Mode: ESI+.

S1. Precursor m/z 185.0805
55.0183[201] [C3H3O+ (loss of C6H10O3)] 79.0545[107] [C6H7+ (loss of C3H6O4)] 83.0856[123] [C6H11+ (loss of C3H2O4)] 84.9598[404] 85.0284[207] [C4H5O2+ (loss of C5H8O2)] 93.0699[464] [C7H9+ (loss of C2H4O4)] 98.0599[144] 111.0803[273] [C7H11O+ (loss of C2H2O3)] 121.0646[415] [C8H9O+ (loss of CH2O2 + H2O)] 125.0599[117] [C7H9O2+ (loss of C2H4O2)] 139.0753[1000] [C8H11O2+ (loss of CH2O2)] 166.0859[104] 167.0338[102] 167.0700[306] [C9H11O3+ (loss of H2O)]
Annotation: Composition C9H13O4+; not identified further. It comes off at 41 s.

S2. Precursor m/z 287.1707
60.0560[97] 70.0654[184] [C4H8N+] 112.0757[32] 112.0868[94] [C5H10N3+ (loss of C7H13NO4)] 113.0596[539] [C6H9O2+ (loss of C6H14N4O2)] 113.9633[64] 115.0863[33] [C5H11N2O+ (loss of C7H12N2O3)] 116.0706[150] [C5H10NO2+ (loss of C7H13N3O2)] 158.0923[261] [C6H12N3O2+ (loss of C6H11NO2)] 175.1189[373] [C6H15N4O2+ (loss of C6H8O2)] 209.1284[70] [C11H17N2O2+ (loss of CH6N2O2)] 252.1342[68] 270.1455[32] [C12H20N3O4+ (loss of NH3)] 287.1709[1000] [C12H23N4O4+ (precursor)]
Annotation: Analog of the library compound (CCCC=CC(=O)NC(CCCNC(=N)N)C(=O)O); mass difference +15.9949, +O. So [M+H]+ of C12H22N4O4. Suggests an extra oxygen (hydroxylated or oxidized form). The scaffold is a hypothesis. It comes off at 29 s.

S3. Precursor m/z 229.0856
129.0698[210] [C10H9+ (loss of C4H4O3)] 141.0698[136] [C11H9+ (loss of C3H4O3)] 155.0854[528] [C12H11+ (loss of C2H2O3)] 157.0647[1000] [C11H9O+ (loss of C3H4O2)] 159.0804[512] [C11H11O+ (loss of C3H2O2)] 169.0646[278] [C12H9O+ (loss of C2H4O2)] 171.0802[142] [C12H11O+ (loss of C2H2O2)] 183.0804[619] [C13H11O+ (loss of CH2O2)] 185.0595[609] [C12H9O2+ (loss of C2H4O)] 187.0746[164] [C12H11O2+ (loss of C2H2O)] 193.0651[137] [C14H9O+ (loss of 2 H2O)] 201.0910[247] [C13H13O2+ (loss of CO)] 211.0753[190] [C14H11O2+ (loss of H2O)] 229.0857[392] [C14H13O3+ (precursor)]
Annotation: Composition C14H13O3+; not identified further. It comes off at 60 s.

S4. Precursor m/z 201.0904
81.0335[174] [C5H5O+ (loss of C8H8O)] 105.0699[82] [C8H9+ (loss of C5H4O2)] 107.0486[77] [C7H7O+ (loss of C6H6O)] 133.0644[75] [C9H9O+ (loss of C4H4O)] 137.9640[68] 153.0696[82] [C12H9+ (loss of CH4O2)] 155.0853[776] [C12H11+ (loss of CH2O2)] 155.9748[305] 157.0643[81] [C11H9O+ (loss of C2H4O)] 173.0964[102] [C12H13O+ (loss of CO)] 177.9564[299] 183.0803[1000] [C13H11O+ (loss of H2O)] 184.0831[68] 201.0909[920] [C13H13O2+ (precursor)]
Annotation: Composition C13H13O2+; not identified further. It comes off at 61 s.

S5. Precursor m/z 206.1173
76.0760[89] [C3H10NO+ (loss of C9H6O)] 81.0333[56] [C5H5O+ (loss of C7H11NO)] 87.0440[461] [C4H7O2+ (loss of C8H9N)] 116.0524[65] 119.0492[80] [C8H7O+ (loss of C4H9NO)] 120.0807[914] [C8H10N+ (loss of C4H6O2)] 147.0441[252] [C9H7O2+ (loss of C3H9N)] 150.0660[70] 156.0559[56] 175.0395[54] 206.1173[1000] [C12H16NO2+ (precursor)]
Annotation: Composition C12H16NO2+; not identified further. It comes off at 34 s.

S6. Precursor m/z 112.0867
70.0654[1000] [C4H8N+ (loss of CH2N2)] 70.9420[48] 71.9404[87] 95.0603[48] [C5H7N2+ (loss of NH3)] 112.0868[167] [C5H10N3+ (precursor)]
Annotation: Composition C5H10N3+; not identified further. Another ion of the same compound would help confirm this. It comes off at 21 s.

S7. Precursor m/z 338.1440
67.0546[64] [C5H7+] 95.0491[765] [C6H7O+] 123.0440[546] [C7H7O2+] 141.0545[1000] [C7H9O3+ (loss of C6H15NO6)] 159.0648[170] [C7H11O4+ (loss of C6H13NO5)]
Annotation: C13H24NO9+; most likely C13H20O9 as [M+NH4]+. No structure assigned. It comes off at 28 s.

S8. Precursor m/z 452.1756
57.0340[208] [C3H5O+] 61.0288[108] [C2H5O2+] 69.0338[189] [C4H5O+] 73.0286[713] [C3H5O2+] 85.0285[343] [C4H5O2+] 97.0284[510] [C5H5O2+] 109.0284[382] [C6H5O2+] 115.0389[563] [C5H7O3+] 127.0389[181] [C6H7O3+] 133.0493[101] [C5H9O4+] 141.0545[1000] [C7H9O3+] 145.0495[180] [C6H9O4+] 207.0651[94] [C11H11O4+] 237.0757[112] [C12H13O5+]
Annotation: C18H30NO12+; most likely C18H26O12 as [M+NH4]+. No structure assigned. Class: Organooxygen compounds. It comes off at 30 s.
Ranked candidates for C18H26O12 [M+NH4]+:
COc1cc(OC2OC(COC3OCC(O)C(O)C3O)C(O)C(O)C2O)ccc1O: 30%
Capparoside a, COc1cc(O)ccc1OC1OC(COC2OCC(O)C(O)C2O)C(O)C(O)C1O: 11%
other: 59%

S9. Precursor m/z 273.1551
70.0654[360] [C4H8N+] 71.0494[85] [C4H7O+] 98.0599[92] [C5H8NO+ (loss of C6H13N3O3)] 99.0440[398] [C5H7O2+ (loss of C6H14N4O2)] 112.0870[121] [C5H10N3+ (loss of C6H11NO4)] 116.0708[193] [C5H10NO2+ (loss of C6H11N3O2)] 158.0922[332] [C6H12N3O2+ (loss of C5H9NO2)] 175.1188[392] [C6H15N4O2+ (loss of C5H6O2)] 195.1129[129] [C10H15N2O2+ (loss of CH6N2O2)] 197.1394[85] 238.1182[129] 241.1291[95] 256.1292[321] [C11H18N3O4+ (loss of NH3)] 273.1552[1000] [C11H21N4O4+ (precursor)]
Annotation: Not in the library, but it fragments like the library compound (CCC=CC(=O)NC(CCCNC(=N)N)C(=O)O) offset by +15.9949 = +O. So [M+H]+ of C11H20N4O4. Treat the relationship as a lead only. It comes off at 23 s.

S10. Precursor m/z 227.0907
70.0654[51] 113.9635[40] 121.0646[139] [C8H9O+ (loss of C3H6O4)] 131.0492[48] [C9H7O+ (loss of C2H8O4)] 137.0595[51] [C8H9O2+ (loss of C3H6O3)] 149.0601[79] [C9H9O2+ (loss of C2H6O3)] 155.0708[56] [C8H11O3+ (loss of C3H4O2)] 167.0703[1000] [C9H11O3+ (loss of C2H4O2)] 168.0732[65] 177.0546[355] [C10H9O3+ (loss of CH6O2)] 208.1449[52] 209.0805[60] [C11H13O4+ (loss of H2O)] 227.0894[85] [C11H15O5+ (precursor)]
Annotation: C11H15O5+; most likely C11H14O5 as [M+H]+. No structure assigned. It comes off at 90 s.

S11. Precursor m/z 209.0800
86.8921[59] 93.0699[67] [C7H9+ (loss of C4H4O4)] 103.0544[89] [C8H7+ (loss of C3H6O4)] 109.0649[87] [C7H9O+ (loss of C4H4O3)] 121.0646[84] [C8H9O+ (loss of C3H4O3)] 131.0489[141] [C9H7O+ (loss of C2H6O3)] 149.0598[597] [C9H9O2+ (loss of C2H4O2)] 159.0443[105] [C10H7O2+ (loss of CH6O2)] 163.0757[86] [C10H11O2+ (loss of CH2O2)] 177.0545[1000] [C10H9O3+ (loss of CH4O)] 191.0698[73] [C11H11O3+ (loss of H2O)] 209.0805[543] [C11H13O4+ (precursor)]
Annotation: Composition C11H13O4+; not identified further. It comes off at 89 s.

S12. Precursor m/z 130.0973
60.0560[157] 70.0654[1000] [C4H8N+ (loss of CH4N2O)] 71.0494[265] [C4H7O+ (loss of CH5N3)] 84.0445[359] [C4H6NO+ (loss of CH6N2)] 84.0808[545] 107.9502[46] 112.0869[168] [C5H10N3+ (loss of H2O)] 125.9610[52] 130.0973[275] [C5H12N3O+ (precursor)]
Annotation: Composition C5H12N3O+; not identified further. It comes off at 23 s.
Ranked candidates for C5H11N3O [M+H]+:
4-guanidinobutanal, N=C(N)NCCCC=O: 24%
2-hydroxypyrrolidine-1-carboximidamide, N=C(N)N1CCCC1O: 4%
other: 72%

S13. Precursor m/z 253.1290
70.0654[888] [C4H8N+ (loss of C7H9N3O3)] 87.0441[446] [C4H7O2+ (loss of C7H10N4O)] 105.0447[111] [C6H5N2+ (loss of C5H12N2O3)] 112.0871[381] [C5H10N3+ (loss of C6H7NO3)] 122.0965[997] [C8H12N+ (loss of C3H5N3O3)] 147.0916[333] [C9H11N2+ (loss of C2H6N2O3)] 149.1075[111] [C9H13N2+ (loss of C2H4N2O3)] 150.0913[456] [C9H12NO+ (loss of C2H5N3O2)] 164.1185[493] [C9H14N3+ (loss of C2H3NO3)] 166.0867[130] [C9H12NO2+ (loss of C2H5N3O)] 186.9687[154] 192.1135[299] [C10H14N3O+ (loss of CH3NO2)] 209.1390[129] [C10H17N4O+ (loss of CO2)] 253.1295[1000] [C11H17N4O3+ (precursor)]
Annotation: Composition C11H17N4O3+; not identified further. It comes off at 26 s.

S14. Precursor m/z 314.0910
97.0284[641] [C5H5O2+] 136.0617[1000] [C5H6N5+ protonated adenine] 143.0165[42] [C6H7O2S+ (loss of C5H9N5O2)] 164.0567[62] [C6H6N5O+ (loss of C5H10O3S)] 178.0724[45] [C7H8N5O+ (loss of C4H8O3S)] 296.0777[66] 314.0894[189] [C11H16N5O4S+ (precursor)]
Annotation: Putatively 5'-Deoxy-5'-(methylsulfinyl)adenosine (C11H15N5O4S, [M+H]+): O=S(C)CC1OC(n2cnc3c(N)ncnc32)C(O)C1O. Compound class: Nucleosides, nucleotides, and analogues > 5'-deoxyribonucleosides. It comes off at 22 s.

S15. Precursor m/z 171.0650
65.0388[65] [C5H5+ (loss of C3H6O4)] 72.0446[99] 83.0492[68] [C5H7O+ (loss of C3H4O3)] 89.0710[139] 89.9398[48] 111.0440[476] [C6H7O2+ (loss of C2H4O2)] 111.0804[66] 124.0758[49] 125.9608[67] 128.9507[52] 130.9663[143] 139.0388[1000] [C7H7O3+ (loss of CH4O)] 148.9769[373] 171.0649[99] [C8H11O4+ (precursor)]
Annotation: C8H11O4+; most likely C8H10O4 as [M+H]+. No structure assigned. It comes off at 28 s.

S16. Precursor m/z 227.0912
87.0442[49] [C4H7O2+ (loss of C7H8O3)] 103.0541[44] [C8H7+ (loss of C3H8O5)] 121.0648[99] [C8H9O+ (loss of C3H6O4)] 131.0491[61] [C9H7O+ (loss of C2H8O4)] 137.0598[62] [C8H9O2+ (loss of C3H6O3)] 149.0597[179] [C9H9O2+ (loss of C2H6O3)] 159.0443[66] [C10H7O2+ (loss of CH8O3)] 167.0702[1000] [C9H11O3+ (loss of C2H4O2)] 168.0739[50] 177.0545[370] [C10H9O3+ (loss of CH6O2)] 209.0802[95] [C11H13O4+ (loss of H2O)] 227.0883[46]
Annotation: C11H15O5+; most likely C11H14O5 as [M+H]+. No structure assigned. It comes off at 24 s.

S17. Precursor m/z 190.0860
130.0650[1000] [C9H8N+ (loss of C2H4O2)] 158.0602[397] [C10H8NO+ (loss of CH4O)] 190.0857[566] [C11H12NO2+ (precursor)]
Annotation: C11H12NO2+; most likely C11H11NO2 as [M+H]+. No structure assigned. It comes off at 45 s.
Ranked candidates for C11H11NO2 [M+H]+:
Indole-3-propionic acid, O=C(O)CCc1c[nH]c2ccccc12: 30%
other: 70%

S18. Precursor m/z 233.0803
84.9596[286] 107.0491[79] [C7H7O+ (loss of C6H6O3)] 130.8494[49] 162.0669[83] [C10H10O2+•] 174.0673[823] [C11H10O2+•] 175.0734[83] 176.9382[234] 177.0521[59] 187.0744[61] [C12H11O2+ (loss of CH2O2)] 191.1021[55] 204.9329[98] 211.0047[136] 227.9703[67] 233.0805[1000] [C13H13O4+ (precursor)]
Annotation: Composition C13H13O4+; not identified further. Class: Naphthalenes. It comes off at 66 s.

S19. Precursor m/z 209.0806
103.0542[76] [C8H7+ (loss of C3H6O4)] 107.0491[69] [C7H7O+ (loss of C4H6O3)] 121.0647[160] [C8H9O+ (loss of C3H4O3)] 131.0491[147] [C9H7O+ (loss of C2H6O3)] 149.0598[325] [C9H9O2+ (loss of C2H4O2)] 159.0441[183] [C10H7O2+ (loss of CH6O2)] 164.0705[40] 177.0546[1000] [C10H9O3+ (loss of CH4O)] 178.0588[54] 191.0701[77] [C11H11O3+ (loss of H2O)] 194.0569[53] 209.0805[384] [C11H13O4+ (precursor)]
Annotation: Composition C11H13O4+; not identified further. It comes off at 24 s.

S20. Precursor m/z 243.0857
109.0649[63] [C7H9O+ (loss of C4H6O5)] 123.0437[103] [C7H7O2+ (loss of C4H8O4)] 133.0279[102] [C8H5O2+ (loss of C3H10O4)] 137.0599[97] [C8H9O2+ (loss of C3H6O4)] 140.0467[619] [C7H8O3+•] 155.0702[1000] [C8H11O3+ (loss of C3H4O3)] 165.0543[196] [C9H9O3+ (loss of C2H6O3)] 179.0699[86] [C10H11O3+ (loss of CH2O2 + H2O)] 181.0498[584] [C9H9O4+ (loss of C2H6O2)] 193.0497[244] [C10H9O4+ (loss of CH6O2)] 195.0645[105] [C10H11O4+ (loss of CH4O2)] 197.0808[171] [C10H13O4+ (loss of CH2O2)] 207.0652[209] [C11H11O4+ (loss of 2 H2O)] 225.0763[99] [C11H13O5+ (loss of H2O)]
Annotation: C11H15O6+; most likely C11H14O6 as [M+H]+. No structure assigned. Class: Organooxygen compounds. It comes off at 65 s.
Ranked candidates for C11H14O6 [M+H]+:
2,3-dihydroxy-1-(4-hydroxy-3,5-dimethoxyphenyl)propan-1-one, COc1cc(C(=O)C(O)CO)cc(OC)c1O: 48%
methyl 2-hydroxy-2-(4-hydroxy-3,5-dimethoxyphenyl)acetate, COC(=O)C(O)c1cc(OC)c(O)c(OC)c1: 4%
other: 48%

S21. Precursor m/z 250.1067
87.0440[736] [C4H7O2+ (loss of C9H9NO2)] 122.0600[74] [C7H8NO+ (loss of C6H8O3)] 164.0705[1000] [C9H10NO2+ (loss of C4H6O2)] 208.0974[65] [C11H14NO3+ (loss of C2H2O)] 250.1064[981] [C13H16NO4+ (precursor)]
Annotation: Composition C13H16NO4+; not identified further. It comes off at 32 s.
Ranked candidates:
4-[(2-oxo-3,4-dihydro-1H-quinolin-7-yl)oxy]butanoic acid, O=C(O)CCCOc1ccc2c(c1)NC(=O)CC2 as [M+H]+: 35%
COC(=O)C=Cc1ccc[n+](CCOC(C)=O)c1 as [M]+: 3%
other: 62%

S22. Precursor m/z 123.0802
55.0182[41] [C3H3O+ (loss of C5H8)] 55.0547[40] [C4H7+ (loss of C4H4O)] 64.9275[22] 67.0546[354] [C5H7+ (loss of C3H4O)] 79.0543[182] [C6H7+ (loss of C2H4O)] 81.0335[58] [C5H5O+ (loss of C3H6)] 81.0700[222] [C6H9+ (loss of C2H2O)] 93.0698[82] [C7H9+ (loss of CH2O)] 95.0491[269] [C6H7O+ (loss of C2H4)] 95.0855[416] [C7H11+ (loss of CO)] 100.0241[21] 105.0696[64] [C8H9+ (loss of H2O)] 112.0391[23] 123.0803[1000] [C8H11O+ (precursor)]
Annotation: Composition C8H11O+; not identified further. It comes off at 37 s.

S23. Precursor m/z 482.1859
73.0286[100] [C3H5O2+] 85.0286[53] [C4H5O2+] 97.0284[69] [C5H5O2+] 115.0389[75] [C5H7O3+] 139.0388[348] [C7H7O3+] 171.0651[1000] [C8H11O4+]
Annotation: C19H32NO13+; most likely C19H28O13 as [M+NH4]+. No structure assigned. Class: Organooxygen compounds. It comes off at 32 s.
Ranked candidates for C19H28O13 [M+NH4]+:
COc1cc(OC2OC(COC3OCC(O)C(O)C3O)C(O)C(O)C2O)cc(OC)c1O (in silico): 15%
COc1cc(O)cc(OC)c1OC1OC(COC2OCC(O)C(O)C2O)C(O)C(O)C1O: 8%
other: 77%

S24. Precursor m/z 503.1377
98.8741[55] 104.9909[50] 177.0160[303] [C7H6NaO4+] 178.0242[84] 185.0418[78] [C6H10NaO5+] 205.0468[169] [C9H10NaO4+] 252.8710[52] 310.0277[61] 340.0775[87] 341.0840[1000] [C13H18NaO9+ (loss of C6H10O5)] 503.1396[624] [C19H28NaO14+ (precursor)]
Annotation: C19H28NaO14+; most likely C19H28O14 as [M+Na]+. No structure assigned. Class: Organooxygen compounds. It comes off at 24 s.

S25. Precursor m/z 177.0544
91.0542[107] [C7H7+ (loss of C3H2O3)] 103.0541[209] [C8H7+ (loss of C2H2O3)] 107.0490[138] [C7H7O+ (loss of C3H2O2)] 119.0491[91] [C8H7O+ (loss of C2H2O2)] 121.0648[429] [C8H9O+ (loss of C2O2)] 128.9507[131] 131.0491[482] [C9H7O+ (loss of CH2O2)] 135.0439[95] [C8H7O2+ (loss of C2H2O)] 135.9452[88] 145.0285[128] [C9H5O2+ (loss of CH4O)] 146.9615[137] 149.0598[574] [C9H9O2+ (loss of CO)] 159.0440[263] [C10H7O2+ (loss of H2O)] 177.0545[1000] [C10H9O3+ (precursor)]
Annotation: Level 4: C10H9O3+. Possibly an in-source product of S19. It comes off at 27 s.

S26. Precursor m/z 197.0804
85.0648[162] [C5H9O+ (loss of C5H4O3)] 87.0440[468] [C4H7O2+ (loss of C6H6O2)] 91.0542[207] [C7H7+ (loss of C3H6O4)] 109.0647[199] [C7H9O+ (loss of C3H4O3)] 110.0600[733] 119.0490[191] [C8H7O+ (loss of C2H6O3)] 133.0283[623] [C8H5O2+ (loss of C2H8O2)] 137.0596[1000] [C8H9O2+ (loss of C2H4O2)] 147.0439[323] [C9H7O2+ (loss of CH6O2)] 165.0543[327] [C9H9O3+ (loss of CH4O)] 166.0983[131] 178.0976[198] 180.1137[133] 197.0790[391] [C10H13O4+ (precursor)]
Annotation: Composition C10H13O4+; not identified further. It comes off at 25 s.

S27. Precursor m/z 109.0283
53.0391[394] [C4H5+ (loss of C2O2)] 67.0545[41] 79.0544[67] 81.0336[1000] [C5H5O+ (loss of CO)] 81.0700[114] 87.0040[57] 109.0283[362] [C6H5O2+ (precursor)]
Annotation: Composition C6H5O2+; not identified further. It comes off at 32 s.
Ranked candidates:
1,4-benzoquinone, O=C1C=CC(=O)C=C1 as [M+H]+: 27%
5-Hydroxymethyl-2-furancarboxaldehyde, O=Cc1ccc(CO)o1 as [M+H-H2O]+: 10%
1,2-Benzoquinone, O=C1C=CC=CC1=O as [M+H]+: 6%
other: 57%

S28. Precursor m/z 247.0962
81.0335[389] [C5H5O+ (loss of C9H10O3)] 151.0752[1000] [C9H11O2+ (loss of C5H4O2)] 157.0648[722] [C11H9O+ (loss of C3H6O3)] 159.0803[669] [C11H11O+ (loss of C3H4O3)] 171.0805[484] [C12H11O+ (loss of C2H4O3)] 179.0702[359] [C10H11O3+ (loss of C4H4O)] 183.0803[336] [C13H11O+ (loss of CH2O2 + H2O)] 185.0593[298] [C12H9O2+ (loss of C2H6O2)] 187.0752[219] [C12H11O2+ (loss of C2H4O2)] 189.0906[309] [C12H13O2+ (loss of C2H2O2)] 201.0907[452] [C13H13O2+ (loss of CH2O2)] 217.0862[283] [C13H13O3+ (loss of CH2O)] 229.0861[713] [C14H13O3+ (loss of H2O)] 247.0951[561] [C14H15O4+ (precursor)]
Annotation: Composition C14H15O4+; not identified further. It comes off at 59 s.

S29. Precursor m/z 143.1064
55.0547[114] [C4H7+ (loss of C4H8O2)] 57.0703[102] [C4H9+ (loss of C4H6O2)] 71.0494[1000] [C4H7O+ (loss of C4H8O)] 73.0650[125] [C4H9O+ (loss of C4H6O)] 83.0492[101] [C5H7O+ (loss of C3H8O)] 83.0857[99] [C6H11+ (loss of C2H4O2)] 84.9597[305] 85.0648[482] [C5H9O+ (loss of C3H6O)] 97.1012[176] [C7H13+ (loss of CH2O2)] 107.0855[445] [C8H11+ (loss of 2 H2O)] 120.0234[73] 125.0231[74] 125.0960[321] [C8H13O+ (loss of H2O)] 143.1065[114] [C8H15O2+ (precursor)]
Annotation: Composition C8H15O2+; not identified further. It comes off at 48 s.

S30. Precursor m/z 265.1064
97.0286[391] [C5H5O2+ (loss of C9H12O3)] 133.0647[204] [C9H9O+ (loss of C5H8O4)] 151.0753[922] [C9H11O2+ (loss of C5H6O3)] 157.0651[193] [C11H9O+ (loss of C3H8O4)] 159.0806[471] [C11H11O+ (loss of C3H6O4)] 171.0803[352] [C12H11O+ (loss of C2H6O4)] 175.0752[645] [C11H11O2+ (loss of C3H6O3)] 187.0751[458] [C12H11O2+ (loss of C2H6O3)] 199.0749[274] [C13H11O2+ (loss of CH6O3)] 217.0860[1000] [C13H13O3+ (loss of CH4O2)] 229.0865[557] [C14H13O3+ (loss of 2 H2O)] 235.0965[633] [C13H15O4+ (loss of CH2O)] 247.0963[548] [C14H15O4+ (loss of H2O)] 265.1054[233] [C14H17O5+ (precursor)]
Annotation: Composition C14H17O5+; not identified further. It comes off at 59 s.

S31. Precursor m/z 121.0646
53.0391[63] [C4H5+ (loss of C4H4O)] 55.0183[19] [C3H3O+ (loss of C5H6)] 79.0544[55] [C6H7+ (loss of C2H2O)] 84.9598[115] 91.0542[256] [C7H7+ (loss of CH2O)] 93.0699[468] [C7H9+ (loss of CO)] 94.0733[24] 95.0492[39] [C6H7O+ (loss of C2H2)] 97.0077[27] 102.9701[24] 103.0542[304] [C8H7+ (loss of H2O)] 121.0647[1000] [C8H9O+ (precursor)]
Annotation: Composition C8H9O+; not identified further. Class: Benzene and substituted derivatives. It comes off at 69 s.

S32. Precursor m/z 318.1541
61.0288[75] [C2H5O2+] 69.0337[90] [C4H5O+] 85.0285[1000] [C4H5O2+] 91.0390[53] [C3H7O3+] 97.0284[233] [C5H5O2+] 109.0284[77] [C6H5O2+] 121.0647[946] [C8H9O+ (loss of C6H15NO6)] 127.0389[326] [C6H7O3+ (loss of C8H17NO4)] 145.0495[474] [C6H9O4+ (loss of C8H15NO3)] 163.0601[49] [C6H11O5+ (loss of C8H13NO2)] 187.0754[243] [C12H11O2+ (loss of C2H13NO5)] 205.0852[118] [C12H13O3+ (loss of C2H11NO4)] 229.0863[69] [C14H13O3+ (loss of H11NO4)] 247.0969[72] [C14H15O4+ (loss of H9NO3)]
Annotation: C14H20O7, seen as [M+NH4]+. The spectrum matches Salidroside, OCC1OC(OCCc2ccc(O)cc2)C(O)C(O)C1O (MSI level 2). Ambiguous: 2-[4-(2-hydroxyethyl)phenoxy]-6-(hydroxymethyl)oxane-3,4,5-triol (OCCc1ccc(OC2OC(CO)C(O)C(O)C2O)cc1) fits too. Compound class: Organooxygen compounds. It comes off at 67 s.

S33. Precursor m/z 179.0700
70.0654[62] 85.0284[58] [C4H5O2+ (loss of C6H6O)] 91.0542[98] [C7H7+ (loss of C3H4O3)] 119.0491[521] [C8H7O+ (loss of C2H4O2)] 127.0389[52] [C6H7O3+ (loss of C4H4)] 137.0595[57] [C8H9O2+ (loss of C2H2O)] 147.0440[1000] [C9H7O2+ (loss of CH4O)] 148.0475[52] 179.0703[328] [C10H11O3+ (precursor)]
Annotation: Composition C10H11O3+; not identified further. It comes off at 24 s.
Ranked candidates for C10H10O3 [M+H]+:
Methyl 4-hydroxycinnamate, COC(=O)C=Cc1ccc(O)cc1: 30%
Coniferyl aldehyde, COc1cc(C=CC=O)ccc1O: 12%
other: 58%

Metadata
MS platform: Q Exactive
Preparation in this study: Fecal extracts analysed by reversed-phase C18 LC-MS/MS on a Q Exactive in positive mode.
Sample: run type: medium control
Project: ONR Primary - Rat - fecal
